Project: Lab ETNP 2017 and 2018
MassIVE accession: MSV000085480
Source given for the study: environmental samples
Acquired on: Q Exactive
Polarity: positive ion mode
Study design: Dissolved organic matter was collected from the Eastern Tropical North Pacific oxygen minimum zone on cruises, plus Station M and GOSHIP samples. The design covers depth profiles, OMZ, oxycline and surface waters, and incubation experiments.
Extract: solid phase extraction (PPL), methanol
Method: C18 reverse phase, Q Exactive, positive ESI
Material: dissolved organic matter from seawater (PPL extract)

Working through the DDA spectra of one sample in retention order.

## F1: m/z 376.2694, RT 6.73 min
81.0701 [102] <C6H9+>; 90.0551 [999] <C3H8NO2+>; 95.0856 [156] <C7H11+>; 109.1013 [122] <C8H13+>; 233.1904 [80] <C16H25O+>; 251.2010 [132] <C16H27O2+>; 280.2274 [139] <C17H30NO2+ (loss of C2H8O4)>; 308.2224 [103] <C18H30NO3+ (loss of CH8O3)>; 322.2383 [68] <C19H32NO3+ (loss of 3 H2O)>; 340.2488 [185] <C19H34NO4+ (loss of 2 H2O)>
Annotation: Ion C19H38NO6+, likely [M+H]+ of C19H37NO6; structure open. Class: Carboxylic acids and derivatives. Confidence 0.99.

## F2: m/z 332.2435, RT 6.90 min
76.0396 [70] <C2H6NO2+>; 81.0701 [79] <C6H9+>; 90.0550 [999] <C3H8NO2+>; 95.0856 [87] <C7H11+>; 109.1013 [77] <C8H13+>; 123.1168 [58] <C9H15+>; 189.1639 [97] <C14H21+>; 207.1742 [64] <C14H23O+>; 272.1497 [159]; 296.2224 [218] <C17H30NO3+ (loss of 2 H2O)>
Annotation: Ion C17H34NO5+, likely [M+H]+ of C17H33NO5; structure open. Class: Carboxylic acids and derivatives. Confidence 0.86.

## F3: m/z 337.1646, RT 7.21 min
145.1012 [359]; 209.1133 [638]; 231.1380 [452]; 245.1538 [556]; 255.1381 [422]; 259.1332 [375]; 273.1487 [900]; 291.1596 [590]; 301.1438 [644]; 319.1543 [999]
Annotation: Not annotated.

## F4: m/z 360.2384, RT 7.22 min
76.0396 [558] <C2H6NO2+>; 83.0857 [384] <C6H11+>; 95.0856 [999] <C7H11+>; 109.1013 [234] <C8H13+>; 113.0961 [351] <C7H13O+>; 121.1012 [252] <C9H13+>; 137.0962 [272] <C9H13O+>; 231.1748 [267] <C16H23O+>; 249.1853 [584] <C16H25O2+>; 324.2173 [892] <C18H30NO4+ (loss of 2 H2O)>
Annotation: Ion C18H34NO6+, likely [M+H]+ of C18H33NO6; structure open. Class: Carboxylic acids and derivatives. Confidence 0.98.

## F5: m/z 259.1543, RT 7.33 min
83.0857 [177] <C6H11+>; 93.0700 [111] <C7H9+>; 97.1013 [758] <C7H13+>; 107.0856 [293] <C8H11+>; 125.0962 [999] <C8H13O+>; 135.0805 [202] <C9H11O+>; 153.0912 [153] <C9H13O2+>; 189.1124 [375] <C9H17O4+ (loss of C4H6O)>; 203.1278 [351] <C10H19O4+ (loss of C3H4O)>; 259.1542 [316] <C13H23O5+ (precursor)>
Annotation: Composition C13H23O5+; not identified further. Confidence 1.00.

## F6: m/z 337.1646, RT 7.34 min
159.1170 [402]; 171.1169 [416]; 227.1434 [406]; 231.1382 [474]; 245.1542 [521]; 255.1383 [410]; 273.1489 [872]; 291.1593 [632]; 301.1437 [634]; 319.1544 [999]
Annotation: Unknown.

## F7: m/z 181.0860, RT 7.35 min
79.0545 [381] <C6H7+>; 95.0492 [76] <C6H7O+ (loss of C4H6O2)>; 105.0336 [999] <C7H5O+ (loss of C3H8O2)>; 121.1012 [27]; 123.0441 [707] <C7H7O2+ (loss of C3H6O)>; 163.0754 [27]
Annotation: Ion C10H13O3+, likely [M+H]+ of C10H12O3; structure open. Class: Benzene and substituted derivatives. Confidence 1.00.
Structure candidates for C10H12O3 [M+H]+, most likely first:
- 2-hydroxypropyl benzoate, CC(O)COC(=O)c1ccccc1 0.28
- 1-hydroxypropan-2-yl benzoate, CC(CO)OC(=O)c1ccccc1 0.16
- 3-hydroxypropyl benzoate, O=C(OCCCO)c1ccccc1 0.05
- not listed 0.51

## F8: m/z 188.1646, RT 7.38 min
83.0858 [49] <C6H11+>; 109.1013 [234] <C8H13+ (loss of C2H9NO2)>; 110.0604 [73]; 125.0959 [45] <C8H13O+ (loss of C2H9NO)>; 127.1118 [604] <C8H15O+ (loss of C2H7NO)>; 135.0804 [34]; 170.1180 [81]; 170.1541 [330] <C10H20NO+ (loss of H2O)>; 171.1381 [999] <C10H19O2+ (loss of NH3)>; 188.1646 [342] <C10H22NO2+ (precursor)>
Annotation: Composition C10H22NO2+; not identified further. Confidence 1.00.

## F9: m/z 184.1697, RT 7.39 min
81.0701 [396] <C6H9+>; 83.0857 [428] <C6H11+>; 93.0700 [611] <C7H9+ (loss of C4H13NO)>; 97.1013 [465] <C7H13+ (loss of C4H9NO)>; 121.1013 [999] <C9H13+ (loss of C2H9NO)>; 138.1278 [551] <C9H16N+ (loss of C2H6O)>; 139.1118 [537] <C9H15O+ (loss of C2H7N)>; 149.1327 [606] <C11H17+ (loss of H2O + NH3)>; 167.1433 [365] <C11H19O+ (loss of NH3)>; 184.1695 [576] <C11H22NO+ (precursor)>
Annotation: Composition C11H22NO+; not identified further. Confidence 0.99.

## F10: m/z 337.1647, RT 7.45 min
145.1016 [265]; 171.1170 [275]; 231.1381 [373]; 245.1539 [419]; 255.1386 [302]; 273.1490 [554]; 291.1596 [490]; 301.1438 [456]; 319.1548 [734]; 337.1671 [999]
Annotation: Unknown.

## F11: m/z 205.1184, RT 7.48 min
83.0857 [31]; 86.0602 [999] <C4H8NO+>; 97.1013 [50] <C7H13+>; 98.0601 [37]; 100.0757 [113] <C5H10NO+>; 112.0757 [71] <C6H10NO+ (loss of C2H7NO3)>; 114.0914 [44] <C6H12NO+ (loss of C2H5NO3)>; 129.1149 [403]; 141.1149 [44]; 205.1207 [57] <C8H17N2O4+ (precursor)>
Annotation: Ion C8H17N2O4+, likely [M+H]+ of C8H16N2O4; structure open. Confidence 0.93.
Structure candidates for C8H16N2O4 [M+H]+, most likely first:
- (8-amino-8-oxooctyl) nitrate, NC(=O)CCCCCCCO[N+](=O)[O-] 0.18
- not listed 0.82

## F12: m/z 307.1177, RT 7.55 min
217.0497 [999] <C12H9O4+ (loss of C4H10O2)>; 289.1073 [374] <C16H17O5+ (loss of H2O)>; 307.1180 [159] <C16H19O6+ (precursor)>
Annotation: Ion C16H19O6+, likely [M+H]+ of C16H18O6; structure open. Confidence 0.94.

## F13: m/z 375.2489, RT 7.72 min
170.1540 [37]; 198.1854 [999] <C12H24NO+>; 212.2015 [35]; 242.2117 [319] <C14H28NO2+>; 256.1910 [871] <C14H26NO3+>; 269.1531 [31]; 311.1642 [48]; 329.1748 [48]; 339.1589 [31]; 357.1694 [64]
Annotation: Composition C18H35N2O6+; not identified further. Confidence 0.92.

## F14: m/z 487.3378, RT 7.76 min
76.0396 [286] <C2H6NO2+>; 81.0701 [146] <C6H9+>; 95.0856 [199] <C7H11+>; 109.1013 [142] <C8H13+>; 121.1013 [164] <C9H13+>; 187.1483 [247] <C14H19+>; 205.1590 [198] <C14H21O+>; 223.1696 [410] <C14H23O2+>; 280.1910 [227] <C16H26NO3+>; 298.2015 [999] <C16H28NO4+>
Annotation: Ion C25H47N2O7+, likely [M+NH4]+ of C25H43NO7; structure open. Class: Carboxylic acids and derivatives. Confidence 0.95.

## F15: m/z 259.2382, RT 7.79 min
198.1853 [999] <C12H24NO+ (loss of C2H7NO)>; 242.2116 [119] <C14H28NO2+ (loss of NH3)>; 259.2383 [175] <C14H31N2O2+ (precursor)>
Annotation: Ion C14H31N2O2+, likely [M+H]+ of C14H30N2O2; structure open. Confidence 1.00.
Structure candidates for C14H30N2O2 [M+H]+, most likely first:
- N-[2-(2-hydroxyethylamino)ethyl]decanamide, CCCCCCCCCC(=O)NCCNCCO 0.15
- not listed 0.85

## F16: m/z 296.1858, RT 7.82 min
76.0396 [365] <C2H6NO2+>; 83.0494 [369] <C5H7O+>; 111.0805 [585] <C7H11O+>; 119.0856 [369] <C9H11+>; 121.1012 [284] <C9H13+>; 137.0962 [529] <C9H13O+>; 168.1021 [207] <C9H14NO2+>; 203.1432 [282] <C14H19O+ (loss of C2H7NO3)>; 221.1540 [493] <C14H21O2+ (loss of C2H5NO2)>; 296.1859 [999] <C16H26NO4+ (precursor)>
Annotation: Composition C16H26NO4+; not identified further. Class: Carboxylic acids and derivatives. Confidence 0.99.

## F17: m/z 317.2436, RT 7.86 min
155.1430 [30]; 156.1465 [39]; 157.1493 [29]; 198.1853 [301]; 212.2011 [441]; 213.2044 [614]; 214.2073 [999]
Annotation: Unassigned.

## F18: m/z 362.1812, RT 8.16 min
95.0858 [21]; 101.0235 [531] <C4H5O3+>; 119.0341 [112] <C4H7O4+>; 155.0705 [90] <C8H11O3+>; 173.0811 [999] <C8H13O4+>; 227.1277 [45] <C12H19O4+>; 245.1387 [91] <C12H21O5+>; 257.9406 [21]; 345.1552 [182] <C16H25O8+ (loss of NH3)>
Annotation: Composition C16H28NO8+; not identified further. Confidence 1.00.

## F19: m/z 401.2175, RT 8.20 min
83.0857 [999] <C6H11+>; 97.1013 [595] <C7H13+>; 107.0857 [200] <C8H11+>; 111.0805 [490] <C7H11O+>; 125.0962 [671] <C8H13O+>; 157.0862 [213] <C8H13O3+>; 175.0968 [512] <C8H15O4+>; 189.1122 [442] <C9H17O4+>; 213.1118 [243] <C11H17O4+>; 227.1276 [332] <C12H19O4+>
Annotation: Composition C20H33O8+; not identified further. May be an in-source fragment. Confidence 0.96.

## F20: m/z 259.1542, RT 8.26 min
93.0700 [143] <C7H9+>; 121.1013 [592] <C9H13+>; 135.1169 [193] <C10H15+>; 139.1118 [331] <C9H15O+>; 145.1012 [190] <C11H13+>; 163.1118 [359] <C11H15O+ (loss of C2H8O4)>; 181.1224 [143] <C11H17O2+ (loss of C2H6O3)>; 191.1067 [139] <C12H15O2+ (loss of CH8O3)>; 227.1279 [334] <C12H19O4+ (loss of CH4O)>; 245.1387 [999] <C12H21O5+ (loss of CH2)>
Annotation: Ion C13H23O5+, likely [M+H]+ of C13H22O5; structure open. Confidence 0.96.

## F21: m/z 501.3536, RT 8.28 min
76.0396 [397] <C2H6NO2+>; 81.0701 [206] <C6H9+>; 95.0856 [405] <C7H11+>; 109.1013 [276] <C8H13+>; 215.1799 [174] <C16H23+>; 233.1903 [252] <C16H25O+>; 251.2009 [539] <C16H27O2+>; 280.2271 [195] <C17H30NO2+>; 308.2226 [350] <C18H30NO3+>; 326.2330 [999] <C18H32NO4+>
Annotation: Ion C26H49N2O7+, likely [M+NH4]+ of C26H45NO7; structure open. Class: Carboxylic acids and derivatives. Confidence 0.85.

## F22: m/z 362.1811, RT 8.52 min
76.0396 [94]; 111.0442 [95] <C6H7O2+>; 121.1012 [98] <C9H13+>; 135.1169 [117] <C10H15+>; 145.1014 [90] <C11H13+>; 155.0704 [583] <C8H11O3+>; 163.1118 [223] <C11H15O+>; 173.0810 [440] <C8H13O4+>; 217.1072 [238] <C10H17O5+>; 345.1547 [999] <C16H25O8+ (loss of NH3)>
Annotation: Composition C16H28NO8+; not identified further. Class: Carboxylic acids and derivatives. Confidence 0.99.

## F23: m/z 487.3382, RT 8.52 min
76.0396 [452] <C2H6NO2+>; 95.0855 [243] <C7H11+>; 109.1013 [263] <C8H13+>; 121.1012 [199] <C9H13+>; 172.1333 [208] <C9H18NO2+>; 173.1177 [225] <C9H17O3+>; 205.1592 [221] <C14H21O+>; 223.1694 [655] <C14H23O2+>; 298.2015 [999] <C16H28NO4+>; 316.2120 [422] <C16H30NO5+>
Annotation: Ion C25H47N2O7+, likely [M+NH4]+ of C25H43NO7; structure open. Class: Carboxylic acids and derivatives. Confidence 0.95.

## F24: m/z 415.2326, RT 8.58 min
83.0857 [275] <C6H11+>; 97.1013 [894] <C7H13+>; 107.0856 [308] <C8H11+>; 125.0962 [999] <C8H13O+>; 135.0805 [137] <C9H11O+>; 171.1018 [148] <C9H15O3+>; 189.1122 [682] <C9H17O4+>; 202.0947 [314]; 227.1279 [355] <C12H19O4+>; 261.1084 [922]
Annotation: Composition C21H35O8+; not identified further. Confidence 0.94.

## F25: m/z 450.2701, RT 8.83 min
83.0857 [74] <C6H11+>; 97.1013 [314] <C7H13+>; 107.0856 [94] <C8H11+>; 125.0962 [494] <C8H13O+>; 171.1019 [90] <C9H15O3+>; 189.1123 [532] <C9H17O4+>; 227.1280 [999] <C12H19O4+>; 245.1386 [489] <C12H21O5+>; 397.2234 [218] <C21H33O7+ (loss of 2 H2O + NH3)>; 415.2335 [575] <C21H35O8+ (loss of H2O + NH3)>
Annotation: Ion formula probably C21H40NO9+.

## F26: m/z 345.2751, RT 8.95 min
226.2166 [999] <C14H28NO+>; 240.2322 [485] <C15H30NO+>; 270.2428 [446] <C16H32NO2+ (loss of C2H5NO2)>; 284.2221 [674] <C16H30NO3+ (loss of C2H7NO)>; 345.2741 [94] <C18H37N2O4+ (precursor)>
Annotation: Ion formula probably C18H37N2O4+. Another ion of the same compound would help confirm this. Confidence 0.67.

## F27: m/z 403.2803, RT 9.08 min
146.0812 [22]; 198.1854 [366] <C12H24NO+>; 206.1025 [27]; 226.2167 [999] <C14H28NO+>; 240.2323 [39]; 270.2430 [665] <C16H32NO2+>; 284.2223 [375] <C16H30NO3+>
Annotation: Ion C20H39N2O6+, likely [M+H]+ of C20H38N2O6; structure open. Confidence 0.86.
Structure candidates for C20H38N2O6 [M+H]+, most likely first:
- CCCCCCCCCCCC(=O)N(CCO)CCN(CC(=O)O)CC(=O)O 0.28
- CCCCCCCCCCCC(=O)NCCN(CCOCC(=O)O)CC(=O)O 0.08
- not listed 0.64

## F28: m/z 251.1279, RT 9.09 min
121.0284 [136] <C7H5O2+>; 149.0598 [999] <C9H9O2+>; 177.0912 [31]; 205.1225 [909] <C13H17O2+ (loss of CH2O2)>; 233.1175 [745] <C14H17O3+ (loss of H2O)>; 233.1548 [26]; 251.1267 [44] <C14H19O4+ (precursor)>
Annotation: Ion C14H19O4+, likely [M+H]+ of C14H18O4; structure open. Class: Organooxygen compounds. Confidence 1.00.
Structure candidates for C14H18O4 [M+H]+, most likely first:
- 5-(4-ethoxyphenyl)-3-methyl-5-oxopentanoic acid, CCOc1ccc(C(=O)CC(C)CC(=O)O)cc1 0.22
- 6-(4-ethoxyphenyl)-6-oxohexanoic acid, CCOc1ccc(C(=O)CCCCC(=O)O)cc1 0.17
- not listed 0.61

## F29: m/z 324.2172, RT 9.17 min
76.0397 [207] <C2H6NO2+>; 93.0700 [148] <C7H9+>; 95.0855 [206] <C7H11+>; 111.0805 [152] <C7H11O+>; 125.0962 [167] <C8H13O+>; 157.1226 [999] <C9H17O2+>; 182.1181 [181] <C10H16NO2+>; 189.1126 [282] <C9H17O4+>; 249.1854 [366] <C16H25O2+ (loss of C2H5NO2)>; 324.2164 [210] <C18H30NO4+ (precursor)>
Annotation: Composition C18H30NO4+; not identified further. Class: Carboxylic acids and derivatives. Confidence 0.98.

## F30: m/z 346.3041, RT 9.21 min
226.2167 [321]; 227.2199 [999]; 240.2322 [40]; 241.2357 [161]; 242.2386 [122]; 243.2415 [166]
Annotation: Unknown.

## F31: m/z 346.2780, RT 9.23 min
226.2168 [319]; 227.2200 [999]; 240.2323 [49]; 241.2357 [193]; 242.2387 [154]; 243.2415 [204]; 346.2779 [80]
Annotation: No confident match or formula.

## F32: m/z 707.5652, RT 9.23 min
126.0526 [194] <C4H9NNaO2+>; 240.2323 [114] <C15H30NO+>; 262.2144 [217] <C15H29NNaO+>; 307.2721 [266] <C17H36N2NaO+>; 365.2779 [999] <C19H38N2NaO3+>
Annotation: Composition C38H76N4NaO6+; not identified further. Class: Carboxylic acids and derivatives. Confidence 0.98.

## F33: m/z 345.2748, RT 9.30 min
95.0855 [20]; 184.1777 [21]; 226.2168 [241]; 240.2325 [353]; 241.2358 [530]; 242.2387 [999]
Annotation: No annotation.

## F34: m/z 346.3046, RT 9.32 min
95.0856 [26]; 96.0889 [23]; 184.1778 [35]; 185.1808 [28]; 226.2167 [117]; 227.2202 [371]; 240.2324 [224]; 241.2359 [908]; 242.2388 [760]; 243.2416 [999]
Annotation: No annotation.

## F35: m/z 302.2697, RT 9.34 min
81.0701 [77] <C6H9+>; 95.0856 [108] <C7H11+>; 109.1013 [56] <C8H13+>; 227.2199 [127]; 236.2374 [214] <C16H30N+ (loss of CH6O3)>; 246.2218 [95]; 248.2377 [91] <C17H30N+ (loss of 3 H2O)>; 264.2326 [158]; 266.2482 [999] <C17H32NO+ (loss of 2 H2O)>; 284.2591 [62] <C17H34NO2+ (loss of H2O)>
Annotation: Ion C17H36NO3+, likely [M+H]+ of C17H35NO3; structure open. Confidence 0.95.

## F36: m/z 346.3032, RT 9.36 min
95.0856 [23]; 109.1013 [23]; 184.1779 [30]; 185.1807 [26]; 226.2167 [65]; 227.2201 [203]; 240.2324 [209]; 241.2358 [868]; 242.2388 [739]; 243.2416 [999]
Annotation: No annotation.

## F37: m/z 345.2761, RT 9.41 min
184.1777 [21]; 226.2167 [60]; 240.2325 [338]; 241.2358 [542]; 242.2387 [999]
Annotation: No confident match or formula.

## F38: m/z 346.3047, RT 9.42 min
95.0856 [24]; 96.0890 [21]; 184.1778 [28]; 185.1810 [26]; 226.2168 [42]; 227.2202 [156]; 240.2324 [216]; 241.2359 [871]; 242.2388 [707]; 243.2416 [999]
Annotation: Not annotated.
